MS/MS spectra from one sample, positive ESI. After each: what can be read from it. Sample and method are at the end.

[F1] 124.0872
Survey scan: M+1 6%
42.0340 69 C2H4N+ (loss of C4H6N2)
83.0606 4 C4H7N2+ (loss of C2H3N)
124.0872 100 precursor
Result: C6H10N3+; most likely C6H9N3 as [M+H]+. No structure assigned. Estimated probability 0.92. Elutes at 431 s. CE 30.
Possible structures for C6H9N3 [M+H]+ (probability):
2,4,6-trimethyl-1,3,5-triazine, Cc1nc(C)nc(C)n1 0.43
3,3'-Iminobispropanenitrile, N#CCCNCCC#N 0.10
2,5-dimethylpyrimidin-4-amine, Cc1ncc(C)c(N)n1 0.03
none of these 0.44

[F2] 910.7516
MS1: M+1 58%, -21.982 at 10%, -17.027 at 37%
95.0858 100 C7H11+
97.1010 16 C7H13+
105.0703 33 C8H9+
107.0859 59 C8H11+
109.1014 64 C8H13+
119.0857 32 C9H11+
121.1015 59 C9H13+
123.1171 30 C9H15+
131.0859 24 C10H11+
133.1015 55 C10H13+
135.1171 42 C10H15+
137.1323 16 C10H17+
145.1015 22 C11H13+
147.1169 43 C11H15+
149.1333 32 C11H17+
159.1168 20 C12H15+
161.1324 28 C12H17+
187.1481 22 C14H19+
259.2065 46 C18H27O+
538.2278 17
599.5084 36
613.4802 19
Result: Ion formula probably C57H100NO7+. Elutes at 431 s. CE 30.

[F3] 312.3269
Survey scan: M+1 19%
57.0700 2 C4H9+
69.0703 1 C5H9+
71.0857 1 C5H11+
72.0447 2 C3H6NO+
85.1014 1 C6H13+
312.3268 100 precursor
Result: C20H42NO+; most likely C20H41NO as [M+H]+. No structure assigned. Estimated probability 0.92. Elutes at 431 s. CE 30.

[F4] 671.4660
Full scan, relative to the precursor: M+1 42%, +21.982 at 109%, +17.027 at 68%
71.0857 67 C5H11+
81.0700 77 C6H9+
83.0858 44 C6H11+
85.1015 57 C6H13+
89.0603 50
93.0704 29 C7H9+
95.0858 77 C7H11+
97.1014 30 C7H13+
109.1015 62 C8H13+
120.9667 51
121.1018 32 C9H13+
123.1172 40 C9H15+
135.1172 28 C10H15+
155.0105 42 C3H8O5P+
261.2224 100 C18H29O+
264.2695 33
282.2803 81
300.2906 29
313.2742 60 C19H37O3+
551.5048 52 C35H67O4+ (loss of C2HO4P)
573.4869 44
671.4645 51 precursor
Result: C37H68O8P+; most likely C37H67O8P as [M+H]+. No structure assigned. Class: Glycerophospholipids. Estimated probability 0.96. Elutes at 433 s. CE 30.

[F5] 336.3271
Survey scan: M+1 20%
55.0544 25 C4H7+
57.0700 37 C4H9+
67.0545 46 C5H7+
69.0701 66 C5H9+
71.0857 22 C5H11+
81.0701 81 C6H9+
83.0857 76 C6H11+
95.0858 100 C7H11+
97.1014 63 C7H13+
100.0759 22 C5H10NO+
107.0858 20 C8H11+
109.1015 69 C8H13+
111.1172 27 C8H15+
114.0916 21 C6H12NO+
121.1015 33 C9H13+
123.1171 38 C9H15+
133.1016 23 C10H13+
135.1171 32 C10H15+
147.1174 21 C11H15+ (loss of C11H27NO)
161.1329 20 C12H17+ (loss of C10H25NO)
301.2899 29 C22H37+ (loss of H2O + NH3)
319.3004 53 C22H39O+ (loss of NH3)
Result: C22H42NO+; most likely C22H41NO as [M+H]+. No structure assigned. Estimated probability 0.93. Elutes at 435 s. CE 30.

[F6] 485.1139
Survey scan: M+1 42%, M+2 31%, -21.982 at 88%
53.9026 4
57.0702 2 C4H9+
95.0654 2
133.1015 22 C10H13+
296.0558 2
410.4886 2
485.1134 100 precursor
Result: Ion formula C23H21F3N2NaO3S+; adduct and structure open. This ion alone may not settle the call. Estimated probability 0.97. Elutes at 435 s. CE 30.

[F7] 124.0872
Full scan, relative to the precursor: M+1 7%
42.0340 71 C2H4N+ (loss of C4H6N2)
83.0606 4 C4H7N2+ (loss of C2H3N)
124.0872 100 precursor
Result: C6H10N3+; most likely C6H9N3 as [M+H]+. No structure assigned. Estimated probability 0.92. Elutes at 435 s. CE 30.
Possible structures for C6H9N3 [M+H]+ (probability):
2,4,6-trimethyl-1,3,5-triazine, Cc1nc(C)nc(C)n1 0.43
3,3'-Iminobispropanenitrile, N#CCCNCCC#N 0.10
2,5-dimethylpyrimidin-4-amine, Cc1ncc(C)c(N)n1 0.03
none of these 0.44

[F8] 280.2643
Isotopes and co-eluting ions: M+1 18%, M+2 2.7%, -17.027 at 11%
57.0701 42 C4H9+
67.0545 43 C5H7+
69.0701 80 C5H9+
81.0702 90 C6H9+ (loss of C12H25NO)
83.0858 74 C6H11+ (loss of C12H23NO)
95.0858 100 C7H11+ (loss of C11H23NO)
97.1013 56 C7H13+ (loss of C11H21NO)
100.0760 22 C5H10NO+ (loss of C13H24)
107.0862 23 C8H11+ (loss of C10H23NO)
109.1015 76 C8H13+ (loss of C10H21NO)
114.0915 28 C6H12NO+ (loss of C12H22)
121.1013 29 C9H13+ (loss of C9H21NO)
123.1171 43 C9H15+ (loss of C9H19NO)
133.1020 26 C10H13+ (loss of C8H21NO)
135.1172 23 C10H15+ (loss of C8H19NO)
137.1333 25 C10H17+ (loss of C8H17NO)
147.1172 35 C11H15+ (loss of C7H19NO)
151.1492 24 C11H19+ (loss of C7H15NO)
161.1322 27
245.2270 74 C18H29+ (loss of H2O + NH3)
263.2381 62 C18H31O+ (loss of NH3)
280.2653 25 precursor
Result: Ion formula C18H34NO+; adduct and structure open. Class: Fatty Acyls. Estimated probability 1.00. Elutes at 437 s. CE 30.

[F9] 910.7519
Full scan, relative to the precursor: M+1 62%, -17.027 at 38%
95.0857 100 C7H11+
105.0701 38 C8H9+
107.0858 51 C8H11+
109.1013 68 C8H13+
119.0859 39 C9H11+
121.1014 65 C9H13+
123.1169 27 C9H15+
131.0857 22 C10H11+
133.1013 42 C10H13+
135.1172 44 C10H15+
145.1011 26 C11H13+
147.1171 45 C11H15+
149.1330 29 C11H17+
159.1173 26 C12H15+
161.1333 29 C12H17+
187.1492 20 C14H19+
259.2067 44 C18H27O+
263.2375 23 C18H31O+
277.2155 28
556.2376 22
599.5031 27
613.4868 22
Result: Ion formula probably C57H100NO7+. Elutes at 439 s. CE 30.

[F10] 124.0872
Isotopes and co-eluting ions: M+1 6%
42.0340 69 C2H4N+ (loss of C4H6N2)
83.0606 4 C4H7N2+ (loss of C2H3N)
124.0872 100 precursor
Result: C6H10N3+; most likely C6H9N3 as [M+H]+. No structure assigned. Estimated probability 0.92. Elutes at 439 s. CE 30.
Possible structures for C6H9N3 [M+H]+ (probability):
2,4,6-trimethyl-1,3,5-triazine, Cc1nc(C)nc(C)n1 0.43
3,3'-Iminobispropanenitrile, N#CCCNCCC#N 0.10
2,5-dimethylpyrimidin-4-amine, Cc1ncc(C)c(N)n1 0.03
none of these 0.44

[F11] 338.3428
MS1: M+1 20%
55.0543 25 C4H7+
57.0700 85 C4H9+
67.0545 19 C5H7+
69.0701 87 C5H9+
71.0857 56 C5H11+
81.0701 51 C6H9+
83.0857 100 C6H11+
85.1013 32 C6H13+
95.0858 56 C7H11+
97.0650 23 C6H9O+
97.1014 90 C7H13+
100.0759 29 C5H10NO+
109.1015 37 C8H13+
111.0807 24 C7H11O+
111.1171 45 C8H15+
114.0916 32 C6H12NO+
121.1015 32 C9H13+
123.1172 21 C9H15+
135.1172 41 C10H15+
149.1329 30 C11H17+ (loss of C11H27NO)
303.3057 23 C22H39+ (loss of H2O + NH3)
338.3426 56 precursor
Result: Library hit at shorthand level: FA 22:1 amide | C22H43NO | [M+H]+. Belongs to fatty acid amide. Elutes at 443 s. CE 30.

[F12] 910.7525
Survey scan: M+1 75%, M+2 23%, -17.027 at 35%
95.0858 100 C7H11+
105.0702 30 C8H9+
107.0859 47 C8H11+
109.1016 51 C8H13+
119.0858 32 C9H11+
121.1016 53 C9H13+
123.1171 26 C9H15+
131.0858 24 C10H11+
133.1016 41 C10H13+
135.1171 47 C10H15+
145.1014 20 C11H13+
147.1175 38 C11H15+
149.1326 28 C11H17+
159.1174 23 C12H15+
161.1330 29 C12H17+
187.1482 20 C14H19+
259.2066 31 C18H27O+
263.2373 20 C18H31O+
277.2161 16 C18H29O2+
538.2328 21
599.5052 31 C39H67O4+
613.4799 22
Result: Ion formula C57H100NO7+; adduct and structure open. Class: Glycerolipids. Estimated probability 0.97. Elutes at 448 s. CE 30.

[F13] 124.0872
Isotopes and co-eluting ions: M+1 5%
42.0340 69 C2H4N+ (loss of C4H6N2)
83.0606 4 C4H7N2+ (loss of C2H3N)
124.0872 100 precursor
Result: C6H10N3+; most likely C6H9N3 as [M+H]+. No structure assigned. Estimated probability 0.92. Elutes at 448 s. CE 30.
Possible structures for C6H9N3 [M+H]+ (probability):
2,4,6-trimethyl-1,3,5-triazine, Cc1nc(C)nc(C)n1 0.43
3,3'-Iminobispropanenitrile, N#CCCNCCC#N 0.10
2,5-dimethylpyrimidin-4-amine, Cc1ncc(C)c(N)n1 0.03
none of these 0.44

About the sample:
Organism or sample type: Chryseobacterium timonianum
MS platform: Thermo Orbitrap Exploris 120
Strain: isolate C5
Method: positive ion mode
Group: psychrophile
Material: sterilized milk culture
Treatment: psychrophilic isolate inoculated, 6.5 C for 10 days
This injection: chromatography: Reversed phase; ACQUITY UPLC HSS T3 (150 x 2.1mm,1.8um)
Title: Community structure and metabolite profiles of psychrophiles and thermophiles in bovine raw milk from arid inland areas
